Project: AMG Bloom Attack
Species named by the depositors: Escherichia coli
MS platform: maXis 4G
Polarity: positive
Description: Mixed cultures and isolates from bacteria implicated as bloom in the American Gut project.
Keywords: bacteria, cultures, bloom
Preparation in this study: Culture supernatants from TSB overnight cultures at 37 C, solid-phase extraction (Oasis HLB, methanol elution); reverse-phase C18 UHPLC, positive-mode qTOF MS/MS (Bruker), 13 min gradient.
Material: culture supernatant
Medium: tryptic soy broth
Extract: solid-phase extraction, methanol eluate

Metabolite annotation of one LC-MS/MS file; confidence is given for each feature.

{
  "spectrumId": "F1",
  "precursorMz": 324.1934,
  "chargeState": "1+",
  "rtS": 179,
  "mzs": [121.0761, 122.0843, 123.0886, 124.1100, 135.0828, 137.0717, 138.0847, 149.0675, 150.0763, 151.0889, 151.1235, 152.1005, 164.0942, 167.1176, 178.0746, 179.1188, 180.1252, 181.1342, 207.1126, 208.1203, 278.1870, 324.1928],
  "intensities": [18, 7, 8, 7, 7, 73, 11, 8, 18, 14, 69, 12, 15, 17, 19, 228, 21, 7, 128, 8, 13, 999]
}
Likely formula C16H25N3O4 ([M+H]+, ion C16H26N3O4+). Likely class: Carboxylic acids and derivatives. Estimated probability 0.98.
Fragment ions: 121.0761 C7H9N2+ | 137.0717 C7H9N2O+ | 150.0763 C5H12NO4+ | 151.1235 C9H15N2+ | 167.1176 C9H15N2O+ | 179.1188 C10H15N2O+ | 207.1126 C11H15N2O2+ | 278.1870 C15H24N3O2+ | 324.1928 C16H26N3O4+ (precursor)

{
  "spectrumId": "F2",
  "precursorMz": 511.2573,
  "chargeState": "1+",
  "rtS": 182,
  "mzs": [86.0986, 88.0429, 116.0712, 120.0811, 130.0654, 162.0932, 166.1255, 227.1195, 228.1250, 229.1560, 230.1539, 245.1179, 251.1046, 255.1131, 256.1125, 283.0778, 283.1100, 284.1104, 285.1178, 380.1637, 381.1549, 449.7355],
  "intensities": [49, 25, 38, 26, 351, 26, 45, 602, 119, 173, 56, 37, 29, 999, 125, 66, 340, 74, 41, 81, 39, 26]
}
Likely formula C27H34N4O6 ([M+H]+, ion C27H35N4O6+). Estimated probability 0.93.
Fragment ions: 130.0654 C9H8N+ | 227.1195 C14H15N2O+ | 230.1539 C15H20NO+ | 255.1131 C15H15N2O2+ | 256.1125 C19H14N+ | 285.1178 C11H17N4O5+ | 380.1637 C26H22NO2+

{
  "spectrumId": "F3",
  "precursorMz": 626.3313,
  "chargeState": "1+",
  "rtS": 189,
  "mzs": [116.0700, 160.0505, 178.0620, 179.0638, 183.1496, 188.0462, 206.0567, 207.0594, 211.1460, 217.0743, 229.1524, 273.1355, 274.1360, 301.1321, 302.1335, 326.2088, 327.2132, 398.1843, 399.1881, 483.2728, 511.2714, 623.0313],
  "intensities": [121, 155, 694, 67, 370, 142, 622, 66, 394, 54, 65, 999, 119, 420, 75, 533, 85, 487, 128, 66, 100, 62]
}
Likely formula C31H43N7O7 ([M+H]+, ion C31H44N7O7+). Likely class: Carboxylic acids and derivatives. Estimated probability 0.96.
Fragment ions: 116.0700 C5H10NO2+ | 160.0505 C8H6N3O+ | 183.1496 C10H19N2O+ | 206.0567 C9H8N3O3+ | 211.1460 C16H19+ | 217.0743 C15H9N2+ | 301.1321 C20H17N2O+ | 398.1843 C20H24N5O4+

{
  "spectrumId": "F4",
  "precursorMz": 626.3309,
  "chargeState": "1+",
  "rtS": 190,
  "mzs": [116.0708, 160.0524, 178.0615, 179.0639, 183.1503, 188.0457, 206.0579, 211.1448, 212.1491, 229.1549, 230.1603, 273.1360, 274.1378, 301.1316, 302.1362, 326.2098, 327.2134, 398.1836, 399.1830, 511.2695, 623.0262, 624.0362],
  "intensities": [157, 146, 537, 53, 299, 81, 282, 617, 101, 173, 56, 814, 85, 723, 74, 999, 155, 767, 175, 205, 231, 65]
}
Likely formula C31H43N7O7 ([M+H]+, ion C31H44N7O7+). Likely class: Carboxylic acids and derivatives. Estimated probability 0.96.
Fragment ions: 116.0708 C5H10NO2+ | 178.0615 C8H8N3O2+ | 183.1503 C10H19N2O+ | 188.0457 C9H6N3O2+ | 211.1448 C11H19N2O2+ | 229.1549 C11H21N2O3+ | 398.1836 C20H24N5O4+

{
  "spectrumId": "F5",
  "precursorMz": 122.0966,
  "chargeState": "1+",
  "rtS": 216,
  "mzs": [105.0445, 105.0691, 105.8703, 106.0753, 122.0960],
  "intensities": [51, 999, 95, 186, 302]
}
Composition C8H12N+; not identified further. Likely class: Benzene and substituted derivatives. Estimated probability 0.99.
Fragment ions: 105.0691 C8H9+ | 122.0960 C8H12N+ (precursor)

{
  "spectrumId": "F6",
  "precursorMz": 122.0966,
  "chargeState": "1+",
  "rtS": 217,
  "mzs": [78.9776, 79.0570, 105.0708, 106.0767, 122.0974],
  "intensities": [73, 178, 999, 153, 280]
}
Composition C8H12N+; not identified further. Likely class: Benzene and substituted derivatives. Estimated probability 1.00.
Fragment ions: 105.0708 C8H9+ | 122.0974 C8H12N+ (precursor)

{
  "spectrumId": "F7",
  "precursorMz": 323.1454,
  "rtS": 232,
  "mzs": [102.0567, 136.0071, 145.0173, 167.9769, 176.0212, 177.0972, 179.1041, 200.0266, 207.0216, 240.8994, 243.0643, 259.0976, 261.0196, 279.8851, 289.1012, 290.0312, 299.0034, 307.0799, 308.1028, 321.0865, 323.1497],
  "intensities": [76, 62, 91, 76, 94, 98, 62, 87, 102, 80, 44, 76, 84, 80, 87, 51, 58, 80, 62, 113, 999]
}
No confident match or formula.

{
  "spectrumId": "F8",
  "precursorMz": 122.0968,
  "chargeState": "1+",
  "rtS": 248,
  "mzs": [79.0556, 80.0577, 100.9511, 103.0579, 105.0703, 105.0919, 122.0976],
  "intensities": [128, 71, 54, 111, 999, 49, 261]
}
Composition C8H12N+; not identified further. Likely class: Benzene and substituted derivatives. Estimated probability 1.00.
Fragment ions: 79.0556 C6H7+ | 105.0703 C8H9+ | 122.0976 C8H12N+ (precursor)

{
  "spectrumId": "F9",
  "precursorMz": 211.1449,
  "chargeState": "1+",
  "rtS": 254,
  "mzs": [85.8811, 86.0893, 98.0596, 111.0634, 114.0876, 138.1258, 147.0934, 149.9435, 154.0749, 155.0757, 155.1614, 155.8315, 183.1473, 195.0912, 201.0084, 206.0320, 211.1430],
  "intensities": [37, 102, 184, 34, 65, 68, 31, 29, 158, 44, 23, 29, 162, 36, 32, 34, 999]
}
Cyclo(proline-leucine), CC(C)CC1NC(=O)C2CCCN2C1=O or a close isomer (C11H18N2O2, [M+H]+). Likely class: Carboxylic acids and derivatives. Estimated probability 0.93.
Fragment ions: 98.0596 C5H8NO+ | 138.1258 C9H16N+ | 183.1473 C10H19N2O+ | 211.1430 C11H19N2O2+ (precursor)
Ranked candidates for C11H18N2O2 [M+H]+: Cyclo(proline-leucine), CC(C)CC1NC(=O)C2CCCN2C1=O, p=43% | CCCCC1NC(=O)C2CCCN2C1=O, p=5% | something else, p=52%

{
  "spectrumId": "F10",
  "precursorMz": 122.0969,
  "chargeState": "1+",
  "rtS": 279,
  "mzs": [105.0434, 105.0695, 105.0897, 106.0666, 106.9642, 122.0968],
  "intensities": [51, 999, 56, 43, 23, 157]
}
Composition C8H12N+; not identified further. Likely class: Benzene and substituted derivatives. Estimated probability 1.00.
Fragment ions: 105.0695 C8H9+ | 122.0968 C8H12N+ (precursor)

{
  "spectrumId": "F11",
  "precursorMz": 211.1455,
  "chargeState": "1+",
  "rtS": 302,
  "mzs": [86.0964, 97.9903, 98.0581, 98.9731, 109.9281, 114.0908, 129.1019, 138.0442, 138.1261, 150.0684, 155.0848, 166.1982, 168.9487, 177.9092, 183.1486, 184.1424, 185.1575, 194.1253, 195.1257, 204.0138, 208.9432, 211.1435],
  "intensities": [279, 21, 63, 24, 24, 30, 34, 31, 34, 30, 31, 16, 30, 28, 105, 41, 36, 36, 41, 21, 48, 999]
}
Likely formula C11H18N2O2 ([M+H]+, ion C11H19N2O2+). Likely class: Carboxylic acids and derivatives. Estimated probability 0.91.
Fragment ions: 86.0964 C5H12N+ | 114.0908 C6H12NO+ | 129.1019 C6H13N2O+ | 138.1261 C9H16N+ | 183.1486 C10H19N2O+ | 211.1435 C11H19N2O2+ (precursor)
Ranked candidates for C11H18N2O2 [M+H]+: Cyclo(proline-leucine), CC(C)CC1NC(=O)C2CCCN2C1=O, p=43% | CCCCC1NC(=O)C2CCCN2C1=O, p=7% | something else, p=50%

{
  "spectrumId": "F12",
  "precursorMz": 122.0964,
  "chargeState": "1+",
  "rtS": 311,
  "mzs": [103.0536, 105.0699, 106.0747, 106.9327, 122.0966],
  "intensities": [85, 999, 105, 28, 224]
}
Composition C8H12N+; not identified further. Likely class: Benzene and substituted derivatives. Estimated probability 1.00.
Fragment ions: 105.0699 C8H9+ | 122.0966 C8H12N+ (precursor)

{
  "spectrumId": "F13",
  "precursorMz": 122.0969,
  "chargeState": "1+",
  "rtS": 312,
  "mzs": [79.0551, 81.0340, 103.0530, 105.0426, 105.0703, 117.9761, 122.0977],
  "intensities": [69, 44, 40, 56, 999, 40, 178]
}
Composition C8H12N+; not identified further. Likely class: Benzene and substituted derivatives. Estimated probability 1.00.
Fragment ions: 79.0551 C6H7+ | 105.0703 C8H9+ | 122.0977 C8H12N+ (precursor)

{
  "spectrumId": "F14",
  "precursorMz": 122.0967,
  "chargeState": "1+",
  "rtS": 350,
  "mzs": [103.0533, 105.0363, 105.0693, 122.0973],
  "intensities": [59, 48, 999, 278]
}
Composition C8H12N+; not identified further. Likely class: Benzene and substituted derivatives. Estimated probability 1.00.
Fragment ions: 105.0693 C8H9+ | 122.0973 C8H12N+ (precursor)

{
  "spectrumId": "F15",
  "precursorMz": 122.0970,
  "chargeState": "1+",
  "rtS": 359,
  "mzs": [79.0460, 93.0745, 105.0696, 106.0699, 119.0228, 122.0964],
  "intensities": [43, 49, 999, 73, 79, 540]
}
Composition C8H12N+; not identified further. Estimated probability 1.00.
Fragment ions: 105.0696 C8H9+ | 122.0964 C8H12N+ (precursor)

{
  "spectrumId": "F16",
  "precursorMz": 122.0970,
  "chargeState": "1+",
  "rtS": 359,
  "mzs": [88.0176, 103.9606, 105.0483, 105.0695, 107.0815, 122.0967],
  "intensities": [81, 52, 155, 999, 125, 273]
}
Composition C8H12N+; not identified further. Estimated probability 1.00.
Fragment ions: 105.0695 C8H9+ | 122.0967 C8H12N+ (precursor)

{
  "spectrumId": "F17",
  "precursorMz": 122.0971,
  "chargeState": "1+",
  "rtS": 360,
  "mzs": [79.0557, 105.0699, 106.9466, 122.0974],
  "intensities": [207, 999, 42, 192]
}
Composition C8H12N+; not identified further. Estimated probability 1.00.
Fragment ions: 79.0557 C6H7+ | 105.0699 C8H9+ | 122.0974 C8H12N+ (precursor)

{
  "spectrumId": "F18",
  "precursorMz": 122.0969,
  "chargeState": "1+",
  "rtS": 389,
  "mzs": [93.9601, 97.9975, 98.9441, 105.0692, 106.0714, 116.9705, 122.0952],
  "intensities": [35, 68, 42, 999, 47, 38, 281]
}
Composition C8H12N+; not identified further. Estimated probability 0.99.
Fragment ions: 105.0692 C8H9+ | 122.0952 C8H12N+ (precursor)

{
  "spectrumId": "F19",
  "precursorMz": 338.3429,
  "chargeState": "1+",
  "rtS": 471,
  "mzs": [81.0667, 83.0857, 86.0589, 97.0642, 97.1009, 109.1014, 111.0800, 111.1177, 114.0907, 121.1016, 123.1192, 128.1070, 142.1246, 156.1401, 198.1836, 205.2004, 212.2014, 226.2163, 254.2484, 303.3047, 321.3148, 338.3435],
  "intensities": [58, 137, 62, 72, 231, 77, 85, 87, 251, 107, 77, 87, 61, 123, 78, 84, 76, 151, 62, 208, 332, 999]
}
Likely formula C22H43NO ([M+H]+, ion C22H44NO+). Estimated probability 0.96.
Fragment ions: 83.0857 C6H11+ | 86.0589 C4H8NO+ | 97.0642 C6H9O+ | 97.1009 C7H13+ | 109.1014 C8H13+ | 111.0800 C7H11O+ | 111.1177 C8H15+ | 114.0907 C6H12NO+ | 121.1016 C9H13+ | 128.1070 C7H14NO+ | 198.1836 C12H24NO+ | 212.2014 C13H26NO+ | 226.2163 C14H28NO+ | 254.2484 C16H32NO+ | 303.3047 C22H39+ | 321.3148 C22H41O+ | 338.3435 C22H44NO+ (precursor)

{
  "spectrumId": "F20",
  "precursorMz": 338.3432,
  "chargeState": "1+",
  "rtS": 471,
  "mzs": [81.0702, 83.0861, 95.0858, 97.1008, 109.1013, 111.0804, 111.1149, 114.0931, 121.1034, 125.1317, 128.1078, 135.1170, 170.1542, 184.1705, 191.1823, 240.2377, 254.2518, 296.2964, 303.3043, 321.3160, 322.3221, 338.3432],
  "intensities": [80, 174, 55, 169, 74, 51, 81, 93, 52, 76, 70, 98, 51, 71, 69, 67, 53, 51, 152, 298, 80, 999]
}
Likely formula C22H43NO ([M+H]+, ion C22H44NO+). Likely class: Fatty Acyls. Estimated probability 0.96.
Fragment ions: 81.0702 C6H9+ | 83.0861 C6H11+ | 95.0858 C7H11+ | 97.1008 C7H13+ | 109.1013 C8H13+ | 111.0804 C7H11O+ | 111.1149 C8H15+ | 125.1317 C9H17+ | 128.1078 C7H14NO+ | 135.1170 C10H15+ | 170.1542 C10H20NO+ | 184.1705 C11H22NO+ | 296.2964 C19H38NO+ | 303.3043 C22H39+ | 321.3160 C22H41O+ | 338.3432 C22H44NO+ (precursor)
